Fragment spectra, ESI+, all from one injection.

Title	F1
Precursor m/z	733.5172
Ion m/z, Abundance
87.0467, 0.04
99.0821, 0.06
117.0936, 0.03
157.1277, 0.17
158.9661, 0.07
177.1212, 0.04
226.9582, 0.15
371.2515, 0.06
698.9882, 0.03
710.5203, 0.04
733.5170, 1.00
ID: Not annotated. Retention time: 10.5 min.

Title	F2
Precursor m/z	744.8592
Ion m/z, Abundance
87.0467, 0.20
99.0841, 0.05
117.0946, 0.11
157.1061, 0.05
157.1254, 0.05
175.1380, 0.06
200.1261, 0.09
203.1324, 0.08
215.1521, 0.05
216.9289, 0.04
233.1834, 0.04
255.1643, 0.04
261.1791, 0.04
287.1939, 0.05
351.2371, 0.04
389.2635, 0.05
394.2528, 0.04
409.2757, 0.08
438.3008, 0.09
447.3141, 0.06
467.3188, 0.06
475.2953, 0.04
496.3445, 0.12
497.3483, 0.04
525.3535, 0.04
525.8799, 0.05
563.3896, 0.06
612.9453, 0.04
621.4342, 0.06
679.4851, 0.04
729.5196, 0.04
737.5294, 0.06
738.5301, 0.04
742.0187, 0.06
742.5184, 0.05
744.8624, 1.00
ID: Unassigned. Retention time: 10.7 min.

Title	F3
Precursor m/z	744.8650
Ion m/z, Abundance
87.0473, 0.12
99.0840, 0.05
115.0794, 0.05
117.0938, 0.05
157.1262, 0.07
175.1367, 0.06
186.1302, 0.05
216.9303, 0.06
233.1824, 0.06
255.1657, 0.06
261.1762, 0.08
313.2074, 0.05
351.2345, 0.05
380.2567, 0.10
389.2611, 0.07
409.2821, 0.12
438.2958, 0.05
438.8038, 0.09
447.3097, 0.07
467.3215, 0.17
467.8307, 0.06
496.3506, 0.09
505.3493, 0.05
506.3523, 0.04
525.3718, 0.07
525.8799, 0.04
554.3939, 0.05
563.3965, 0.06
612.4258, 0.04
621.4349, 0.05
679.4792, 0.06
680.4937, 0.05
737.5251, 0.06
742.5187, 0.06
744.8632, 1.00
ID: Unknown. Retention time: 10.8 min.

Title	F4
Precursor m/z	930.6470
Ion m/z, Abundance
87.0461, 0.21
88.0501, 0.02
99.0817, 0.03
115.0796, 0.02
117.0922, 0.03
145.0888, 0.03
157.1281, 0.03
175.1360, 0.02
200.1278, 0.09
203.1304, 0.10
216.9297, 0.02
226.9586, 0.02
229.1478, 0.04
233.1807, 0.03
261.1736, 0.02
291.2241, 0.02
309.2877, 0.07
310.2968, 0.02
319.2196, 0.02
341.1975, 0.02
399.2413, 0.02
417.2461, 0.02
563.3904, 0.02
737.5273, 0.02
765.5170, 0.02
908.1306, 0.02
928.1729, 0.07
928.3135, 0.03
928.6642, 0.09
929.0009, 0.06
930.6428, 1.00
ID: Unassigned. Retention time: 11.1 min.

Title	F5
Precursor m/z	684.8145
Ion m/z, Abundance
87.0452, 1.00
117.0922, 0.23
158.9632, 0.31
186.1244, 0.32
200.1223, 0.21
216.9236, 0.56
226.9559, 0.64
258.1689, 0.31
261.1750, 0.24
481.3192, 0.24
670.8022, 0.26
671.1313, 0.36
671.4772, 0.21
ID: No confident match or formula. Retention time: 11.7 min.

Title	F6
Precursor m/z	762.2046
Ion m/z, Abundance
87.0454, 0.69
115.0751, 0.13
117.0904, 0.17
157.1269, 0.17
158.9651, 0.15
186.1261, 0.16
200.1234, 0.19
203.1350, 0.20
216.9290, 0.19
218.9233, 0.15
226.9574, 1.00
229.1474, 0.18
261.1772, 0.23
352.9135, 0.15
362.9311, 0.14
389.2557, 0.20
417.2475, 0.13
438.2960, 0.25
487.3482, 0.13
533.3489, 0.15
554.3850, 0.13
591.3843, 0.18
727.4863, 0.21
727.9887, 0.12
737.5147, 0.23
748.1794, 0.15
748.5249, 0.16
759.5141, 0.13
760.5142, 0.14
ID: No annotation. Retention time: 11.3 min.

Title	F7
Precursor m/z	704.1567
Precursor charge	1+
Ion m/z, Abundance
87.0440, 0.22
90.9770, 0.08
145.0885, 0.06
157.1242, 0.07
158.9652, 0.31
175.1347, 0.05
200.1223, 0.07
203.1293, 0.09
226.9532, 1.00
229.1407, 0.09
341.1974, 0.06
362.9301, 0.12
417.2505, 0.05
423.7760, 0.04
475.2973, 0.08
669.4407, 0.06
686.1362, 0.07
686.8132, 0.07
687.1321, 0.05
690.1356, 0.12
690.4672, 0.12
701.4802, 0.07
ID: The ion is best explained as C29H33F2NO15P+. Retention time: 12.0 min.
Peak assignments: 690.1356 = C28H31F2NO15P+; 687.1321 = C29H30F2O15P+; 686.1362 = C29H31F2NO14P+; 203.1293 = C10H19O4+; 175.1347 = C9H19O3+; 87.0440 = C4H7O2+

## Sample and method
Source: Mus musculus
Acquired on: maXis
Preparation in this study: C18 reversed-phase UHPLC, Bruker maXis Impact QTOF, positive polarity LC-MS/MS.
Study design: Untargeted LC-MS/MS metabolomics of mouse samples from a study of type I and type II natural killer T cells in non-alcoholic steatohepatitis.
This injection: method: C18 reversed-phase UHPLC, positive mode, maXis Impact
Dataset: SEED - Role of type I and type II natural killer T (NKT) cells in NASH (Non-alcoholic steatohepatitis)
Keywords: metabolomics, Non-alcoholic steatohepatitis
